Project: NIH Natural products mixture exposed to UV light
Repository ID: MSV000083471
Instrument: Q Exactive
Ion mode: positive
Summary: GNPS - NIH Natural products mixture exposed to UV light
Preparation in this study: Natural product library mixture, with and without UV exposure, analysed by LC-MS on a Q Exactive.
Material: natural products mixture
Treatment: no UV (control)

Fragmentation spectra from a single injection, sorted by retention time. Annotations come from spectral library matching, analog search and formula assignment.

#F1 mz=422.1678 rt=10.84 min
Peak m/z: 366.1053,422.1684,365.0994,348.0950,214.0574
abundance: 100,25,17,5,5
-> No annotation.

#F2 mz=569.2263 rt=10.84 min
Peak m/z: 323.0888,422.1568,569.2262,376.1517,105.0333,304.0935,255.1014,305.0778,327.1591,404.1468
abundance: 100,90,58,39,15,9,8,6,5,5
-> No confident match or formula.

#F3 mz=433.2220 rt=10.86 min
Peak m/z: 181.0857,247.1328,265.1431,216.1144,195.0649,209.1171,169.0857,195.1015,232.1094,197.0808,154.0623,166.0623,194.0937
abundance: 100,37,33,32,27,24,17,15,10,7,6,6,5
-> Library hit: 3,4-dimethyl-2,5-bis(3,4,5-trimethoxyphenyl)oxolane; C24H32O7; [M+H]+; COc1cc(C2OC(c3cc(OC)c(OC)c(OC)c3)C(C)C2C)cc(OC)c1OC. A positional isomer or stereoisomer could give the same spectrum.
Peaks: 265.1431: C15H21O4+ (piece *C1OC(c2cc(OC)c(OC)c(OC)c2)C(C)C1C) | 247.1328: C15H19O3+ | 216.1144: C14H16O2+• | 209.1171: C12H17O3+ | 197.0808: C10H13O4+ | 195.1015: C11H15O3+ | 195.0649: C10H11O4+ | 181.0857: C10H13O3+ | 169.0857: C9H13O3+ (piece *c1cc(OC)c(OC)c(OC)c1)

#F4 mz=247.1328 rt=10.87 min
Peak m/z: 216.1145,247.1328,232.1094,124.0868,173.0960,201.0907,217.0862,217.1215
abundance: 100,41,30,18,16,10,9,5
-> The ion is C15H19O3+. Class: Naphthalenes. Confidence 1.00.
Peaks: 247.1328: C15H19O3+ precursor | 232.1094: C14H16O3+• | 217.1215: C14H17O2+ (loss of CH2O) | 217.0862: C13H13O3+ (loss of C2H6) | 216.1145: C14H16O2+• | 201.0907: C13H13O2+ (loss of C2H6O) | 173.0960: C12H13O+ (loss of C3H6O2)

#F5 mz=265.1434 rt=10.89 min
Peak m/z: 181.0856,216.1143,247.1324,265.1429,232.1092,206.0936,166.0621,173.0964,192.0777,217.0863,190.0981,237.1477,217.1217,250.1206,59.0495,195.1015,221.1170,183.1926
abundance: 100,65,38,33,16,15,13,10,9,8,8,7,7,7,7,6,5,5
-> The ion is C15H21O4+. Confidence 0.99. Possibly an in-source product of F3.
Peaks: 265.1429: C15H21O4+ precursor | 247.1324: C15H19O3+ (loss of H2O) | 237.1477: C14H21O3+ (loss of CO) | 232.1092: C14H16O3+• | 221.1170: C13H17O3+ (loss of C2H4O) | 217.1217: C14H17O2+ (loss of CH4O2) | 217.0863: C13H13O3+ (loss of C2H8O) | 216.1143: C14H16O2+• | 206.0936: C12H14O3+• | 195.1015: C11H15O3+ (loss of C4H6O) | 181.0856: C10H13O3+ (loss of C5H8O) | 173.0964: C12H13O+ (loss of C3H8O3) | 166.0621: C9H10O3+• | 59.0495: C3H7O+

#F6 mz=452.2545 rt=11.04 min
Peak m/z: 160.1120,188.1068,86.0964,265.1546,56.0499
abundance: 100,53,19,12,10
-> Ion C26H34N3O4+, likely [M+H]+ of C26H33N3O4; structure open. Class: Carboxylic acids and derivatives. Confidence 0.98.
Peaks: 265.1546: C14H21N2O3+ | 188.1068: C12H14NO+ | 160.1120: C11H14N+ | 86.0964: C5H12N+ | 56.0499: C3H6N+

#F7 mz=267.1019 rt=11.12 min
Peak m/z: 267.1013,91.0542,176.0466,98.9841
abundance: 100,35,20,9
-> The ion is C17H15O3+. Confidence 1.00.
Peaks: 267.1013: C17H15O3+ precursor | 176.0466: C10H8O3+• | 91.0542: C7H7+

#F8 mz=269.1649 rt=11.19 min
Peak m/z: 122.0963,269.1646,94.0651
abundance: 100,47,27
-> Ion C17H21N2O+, likely [M+H]+ of C17H20N2O; structure open. Class: Benzene and substituted derivatives. Confidence 0.95.
Peaks: 269.1646: C17H21N2O+ precursor | 122.0963: C8H12N+ | 94.0651: C6H8N+

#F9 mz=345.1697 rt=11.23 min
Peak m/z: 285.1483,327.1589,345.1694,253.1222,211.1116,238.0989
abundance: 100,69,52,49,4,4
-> The ion is C20H25O5+. Class: Benzopyrans. Confidence 1.00.
Peaks: 345.1694: C20H25O5+ precursor | 327.1589: C20H23O4+ (loss of H2O) | 285.1483: C18H21O3+ (loss of C2H4O2) | 253.1222: C17H17O2+ (loss of C3H8O3) | 211.1116: C15H15O+

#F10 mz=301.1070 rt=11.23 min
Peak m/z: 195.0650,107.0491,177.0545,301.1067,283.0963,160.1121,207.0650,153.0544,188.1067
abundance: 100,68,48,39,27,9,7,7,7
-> Level 3: related to the [M+H]+ ion of 1-(2,6-dimethoxyphenyl)-3-(4-hydroxyphenyl)propan-1-one, COc1cccc(OC)c1C(=O)CCc1ccc(O)cc1, with +O -H2 (+13.9793 Da). 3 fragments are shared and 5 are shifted. That gives C17H16O5 ([M+H]+). Suggests CH2 oxidized to a carbonyl. The scaffold is a hypothesis.
Peaks: 301.1067: C17H17O5+ precursor | 283.0963: C17H15O4+ (loss of H2O) | 207.0650: C11H11O4+ (loss of C6H6O) | 195.0650: C10H11O4+ | 177.0545: C10H9O3+ | 153.0544: C8H9O3+ | 107.0491: C7H7O+

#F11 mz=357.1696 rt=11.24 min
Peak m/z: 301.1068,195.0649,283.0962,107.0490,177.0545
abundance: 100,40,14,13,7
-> The ion is C21H25O5+. Class: Linear 1,3-diarylpropanoids. Confidence 1.00.
Peaks: 301.1068: C17H17O5+ (loss of C4H8) | 283.0962: C17H15O4+ (loss of C4H10O) | 195.0649: C10H11O4+ | 177.0545: C10H9O3+ | 107.0490: C7H7O+

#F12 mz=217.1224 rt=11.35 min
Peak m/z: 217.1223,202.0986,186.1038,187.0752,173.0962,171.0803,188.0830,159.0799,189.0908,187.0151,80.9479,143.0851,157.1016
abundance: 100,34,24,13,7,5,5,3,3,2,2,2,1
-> The ion is C14H17O2+. Confidence 1.00.
Peaks: 217.1223: C14H17O2+ precursor | 202.0986: C13H14O2+• | 189.0908: C12H13O2+ (loss of C2H4) | 188.0830: C12H12O2+• | 187.0752: C12H11O2+ (loss of C2H6) | 186.1038: C13H14O+• | 173.0962: C12H13O+ (loss of C2H4O) | 171.0803: C12H11O+ (loss of C2H6O) | 159.0799: C11H11O+ (loss of C3H6O) | 157.1016: C12H13+ (loss of C2H4O2) | 143.0851: C11H11+ (loss of C3H6O2)

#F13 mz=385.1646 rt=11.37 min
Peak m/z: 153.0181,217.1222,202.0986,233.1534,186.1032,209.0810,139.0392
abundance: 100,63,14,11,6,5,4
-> [M+H]+ of C22H24O6. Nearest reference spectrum 2-[3,4-dimethoxy-2-(3-methylbut-2-enyl)phenyl]-5,7-dihydroxy-2,3-dihydrochromen-4-one, COc1ccc(C2CC(=O)c3c(O)cc(O)cc3O2)c(CC=C(C)C)c1OC; the fit is partial, so an isomer is as likely. (Flavonoids).
Peaks: 233.1534: C15H21O2+ | 217.1222: C14H17O2+ | 209.0810: C11H13O4+ | 202.0986: C13H14O2+• | 153.0181: C7H5O4+ | 139.0392: C7H7O3+

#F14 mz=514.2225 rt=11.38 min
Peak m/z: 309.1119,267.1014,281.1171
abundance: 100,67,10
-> The ion is C31H32NO6+. Class: Coumarins and derivatives. Confidence 0.99.
Peaks: 309.1119: C19H17O4+ | 281.1171: C18H17O3+ | 267.1014: C17H15O3+

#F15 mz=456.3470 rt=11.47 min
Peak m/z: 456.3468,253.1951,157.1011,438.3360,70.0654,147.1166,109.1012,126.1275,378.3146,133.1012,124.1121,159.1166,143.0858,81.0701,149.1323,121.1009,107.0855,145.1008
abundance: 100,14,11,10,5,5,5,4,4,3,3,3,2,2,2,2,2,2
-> Putatively O-Acetylsolasodine (C29H45NO3, [M+H]+): C1NC2(CCC1C)OC1CC3C4CC=C5CC(OC(C)=O)CCC5(C)C4CCC3(C)C1C2C. Class: Steroids and steroid derivatives.
Peaks: 456.3468: C29H46NO3+ precursor | 438.3360: C29H44NO2+ (loss of H2O) | 378.3146: C27H40N+ (loss of C2H6O3) | 253.1951: C19H25+ | 159.1166: C12H15+ | 157.1011: C12H13+ | 149.1323: C11H17+ | 147.1166: C11H15+ | 145.1008: C11H13+ | 143.0858: C11H11+ | 133.1012: C10H13+ | 126.1275: C8H16N+ | 124.1121: C8H14N+ | 121.1009: C9H13+ | 109.1012: C8H13+ | 107.0855: C8H11+ | 81.0701: C6H9+ | 70.0654: C4H8N+

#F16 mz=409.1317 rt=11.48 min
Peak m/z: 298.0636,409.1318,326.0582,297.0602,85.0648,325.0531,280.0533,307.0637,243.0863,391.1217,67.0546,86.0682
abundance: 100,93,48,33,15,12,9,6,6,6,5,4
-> No confident match or formula.

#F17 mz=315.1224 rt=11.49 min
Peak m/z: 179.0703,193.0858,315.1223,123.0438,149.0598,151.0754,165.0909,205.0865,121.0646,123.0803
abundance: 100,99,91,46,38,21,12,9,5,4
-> The ion is C18H19O5+. Confidence 0.99.
Peaks: 315.1223: C18H19O5+ precursor | 205.0865: C12H13O3+ | 193.0858: C11H13O3+ | 179.0703: C10H11O3+ | 165.0909: C10H13O2+ | 151.0754: C9H11O2+ | 149.0598: C9H9O2+ | 123.0803: C8H11O+ | 123.0438: C7H7O2+ | 121.0646: C8H9O+

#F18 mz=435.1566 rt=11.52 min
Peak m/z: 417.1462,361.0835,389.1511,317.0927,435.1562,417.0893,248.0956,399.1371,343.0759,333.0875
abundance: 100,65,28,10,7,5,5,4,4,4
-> Ion C23H28ClO6+, likely [M+H]+ of C23H27ClO6; structure open. Confidence 0.95.
Chance of each structure for C23H27ClO6 [M+H]+: chaetomugilin D, CCC(C)C=CC1=CC2=C(Cl)C(=O)C3(C)OC4(O)C(C)C(C)OC(=O)C4C3C2=CO1 7% | CCC(C)C=CC1=CC2=C(Cl)C(=O)C3OC4(O)C(C)C(C)OC(=O)C4(C)C3C2=CO1 3% | something else 90%
Peaks: 435.1562: C23H28ClO6+ precursor | 417.1462: C23H26ClO5+ (loss of H2O) | 389.1511: C22H26ClO4+ (loss of CH2O2) | 361.0835: C19H18ClO5+ (loss of C4H10O) | 317.0927: C18H18ClO3+

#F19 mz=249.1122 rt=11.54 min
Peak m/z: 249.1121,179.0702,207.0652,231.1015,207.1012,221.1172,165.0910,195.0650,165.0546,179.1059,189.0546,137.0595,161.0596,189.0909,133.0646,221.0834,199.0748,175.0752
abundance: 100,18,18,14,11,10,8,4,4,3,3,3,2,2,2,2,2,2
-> Ion C14H17O4+, likely [M+H]+ of C14H16O4; structure open. Confidence 0.74.
Chance of each structure for C14H16O4 [M+H]+: Remirol, C=C(C)C1Cc2c(cc(OC)c(C(C)=O)c2O)O1 11% | C=C(C)C1Cc2c(OC)cc(O)c(C(C)=O)c2O1 6% | C=C(C)C1Cc2cc(C(C)=O)c(O)c(OC)c2O1 3% | something else 80%
Peaks: 249.1121: C14H17O4+ precursor | 231.1015: C14H15O3+ (loss of H2O) | 221.1172: C13H17O3+ (loss of CO) | 207.1012: C12H15O3+ (loss of C2H2O) | 207.0652: C11H11O4+ (loss of C3H6) | 199.0748: C13H11O2+ (loss of CH6O2) | 195.0650: C10H11O4+ (loss of C4H6) | 189.0909: C12H13O2+ (loss of C2H4O2) | 189.0546: C11H9O3+ (loss of C3H8O) | 179.1059: C11H15O2+ (loss of C3H2O2) | 179.0702: C10H11O3+ (loss of C4H6O) | 175.0752: C11H11O2+ (loss of C3H6O2) | 165.0910: C10H13O2+ (loss of C4H4O2) | 165.0546: C9H9O3+ (loss of C5H8O) | 161.0596: C10H9O2+ (loss of C4H8O2) | 137.0595: C8H9O2+ | 133.0646: C9H9O+

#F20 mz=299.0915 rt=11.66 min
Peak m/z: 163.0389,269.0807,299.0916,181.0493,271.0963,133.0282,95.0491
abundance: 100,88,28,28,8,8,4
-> The ion is C17H15O5+. Confidence 0.97.
Peaks: 299.0916: C17H15O5+ precursor | 271.0963: C16H15O4+ (loss of CO) | 269.0807: C16H13O4+ (loss of CH2O) | 181.0493: C9H9O4+ | 163.0389: C9H7O3+ | 133.0282: C8H5O2+ | 95.0491: C6H7O+

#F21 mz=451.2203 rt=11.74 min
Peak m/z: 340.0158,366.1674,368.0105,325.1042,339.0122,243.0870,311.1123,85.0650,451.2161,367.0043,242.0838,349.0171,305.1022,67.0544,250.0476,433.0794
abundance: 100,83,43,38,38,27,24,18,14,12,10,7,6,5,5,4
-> No annotation.

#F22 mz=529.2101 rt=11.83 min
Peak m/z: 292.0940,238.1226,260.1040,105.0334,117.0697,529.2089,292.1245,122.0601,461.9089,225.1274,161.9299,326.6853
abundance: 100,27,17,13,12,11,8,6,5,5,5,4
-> Neutral formula C32H30N2O4 ([M+Na]+); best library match Asperphenamate, SMILES c1ccc(CC(COC(=O)C(Cc2ccccc2)NC(=O)c2ccccc2)NC(=O)c2ccccc2)cc1. No standard was run, so an isomer is possible.
Peaks: 529.2089: C32H30N2NaO4+ precursor | 292.0940: C16H15NNaO3+ | 260.1040: C16H15NNaO+ | 238.1226: C16H16NO+ (piece *CC(Cc1ccccc1)NC(=O)c1ccccc1) | 122.0601: C7H8NO+ (piece *NC(=O)c1ccccc1) | 117.0697: C9H9+ | 105.0334: C7H5O+ benzoyl

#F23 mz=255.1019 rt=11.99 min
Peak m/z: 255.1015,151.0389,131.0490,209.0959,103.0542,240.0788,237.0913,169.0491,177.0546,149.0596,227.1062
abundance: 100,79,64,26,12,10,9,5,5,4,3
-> Ion C16H15O3+, likely [M+H]+ of C16H14O3; structure open. Confidence 0.97.
Peaks: 255.1015: C16H15O3+ precursor | 240.0788: C15H12O3+• | 237.0913: C16H13O2+ (loss of H2O) | 227.1062: C15H15O2+ (loss of CO) | 209.0959: C15H13O+ (loss of CH2O2) | 177.0546: C10H9O3+ (loss of C6H6) | 151.0389: C8H7O3+ | 149.0596: C9H9O2+ | 131.0490: C9H7O+ | 103.0542: C8H7+

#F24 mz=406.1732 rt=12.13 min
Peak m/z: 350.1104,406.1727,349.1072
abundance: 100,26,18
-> Unassigned.

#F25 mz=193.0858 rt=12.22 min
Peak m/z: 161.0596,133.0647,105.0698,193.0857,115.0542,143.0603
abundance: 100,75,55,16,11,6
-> The ion is C11H13O3+. Class: Phenols. Confidence 1.00.
Peaks: 193.0857: C11H13O3+ precursor | 161.0596: C10H9O2+ (loss of CH4O) | 133.0647: C9H9O+ (loss of C2H4O2) | 115.0542: C9H7+ (loss of C2H6O3) | 105.0698: C8H9+ (loss of C3H4O3)

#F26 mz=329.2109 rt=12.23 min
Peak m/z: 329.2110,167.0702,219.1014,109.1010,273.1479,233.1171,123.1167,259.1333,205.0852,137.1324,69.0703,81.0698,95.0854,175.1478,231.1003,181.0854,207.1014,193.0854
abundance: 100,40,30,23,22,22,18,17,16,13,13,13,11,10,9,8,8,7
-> The ion is C21H29O3+. Confidence 0.98.
Peaks: 329.2110: C21H29O3+ precursor | 273.1479: C17H21O3+ (loss of C4H8) | 259.1333: C16H19O3+ (loss of C5H10) | 233.1171: C14H17O3+ (loss of C7H12) | 219.1014: C13H15O3+ | 207.1014: C12H15O3+ | 205.0852: C12H13O3+ | 193.0854: C11H13O3+ | 181.0854: C10H13O3+ | 175.1478: C13H19+ | 167.0702: C9H11O3+ | 137.1324: C10H17+ | 123.1167: C9H15+ | 109.1010: C8H13+ | 95.0854: C7H11+ | 81.0698: C6H9+ | 69.0703: C5H9+

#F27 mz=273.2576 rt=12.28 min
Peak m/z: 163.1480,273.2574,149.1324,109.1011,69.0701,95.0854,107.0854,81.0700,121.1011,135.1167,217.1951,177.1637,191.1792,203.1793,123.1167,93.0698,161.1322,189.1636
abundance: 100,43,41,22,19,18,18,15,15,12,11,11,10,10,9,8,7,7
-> The ion is C20H33+. Confidence 1.00.
Peaks: 273.2574: C20H33+ precursor | 217.1951: C16H25+ (loss of C4H8) | 203.1793: C15H23+ (loss of C5H10) | 191.1792: C14H23+ (loss of C6H10) | 189.1636: C14H21+ (loss of C6H12) | 177.1637: C13H21+ (loss of C7H12) | 163.1480: C12H19+ | 161.1322: C12H17+ | 149.1324: C11H17+ | 135.1167: C10H15+ | 123.1167: C9H15+ | 121.1011: C9H13+ | 109.1011: C8H13+ | 107.0854: C8H11+ | 95.0854: C7H11+ | 93.0698: C7H9+ | 81.0700: C6H9+ | 69.0701: C5H9+

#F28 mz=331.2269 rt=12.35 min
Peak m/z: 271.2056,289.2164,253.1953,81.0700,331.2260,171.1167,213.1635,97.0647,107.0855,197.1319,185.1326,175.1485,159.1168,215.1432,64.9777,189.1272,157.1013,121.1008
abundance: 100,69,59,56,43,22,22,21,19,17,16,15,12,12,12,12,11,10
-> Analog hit: androstanedione | CC12CCC3C(CCC4CC(=O)CCC43C)C1CCC2=O | [M+H]+ | delta +42.0106 | +C2H2O. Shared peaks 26, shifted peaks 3. Ion C21H31O3+, neutral C21H30O3. The formula is firmer than the structure.
Peaks: 331.2260: C21H31O3+ precursor | 289.2164: C19H29O2+ (loss of C2H2O) | 271.2056: C19H27O+ (loss of C2H4O2) | 253.1953: C19H25+ (loss of C2H6O3) | 215.1432: C15H19O+ | 213.1635: C16H21+ | 197.1319: C15H17+ | 189.1272: C13H17O+ | 185.1326: C14H17+ | 175.1485: C13H19+ | 171.1167: C13H15+ | 159.1168: C12H15+ | 157.1013: C12H13+ | 121.1008: C9H13+ | 107.0855: C8H11+ | 97.0647: C6H9O+ | 81.0700: C6H9+

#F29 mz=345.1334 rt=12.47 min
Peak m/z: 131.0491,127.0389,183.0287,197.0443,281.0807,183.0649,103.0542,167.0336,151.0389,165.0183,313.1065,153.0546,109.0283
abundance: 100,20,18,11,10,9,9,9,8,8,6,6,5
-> C19H20O6, [M+H]+: COCOc1cc(O)c(C(=O)C=Cc2ccccc2)c(OCOC)c1 or an isomer (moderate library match).
Peaks: 197.0443: C9H9O5+ | 183.0287: C8H7O5+ | 167.0336: C8H7O4+ | 165.0183: C8H5O4+ | 153.0546: C8H9O3+ | 151.0389: C8H7O3+ | 131.0491: C9H7O+ | 109.0283: C6H5O2+ | 103.0542: C8H7+
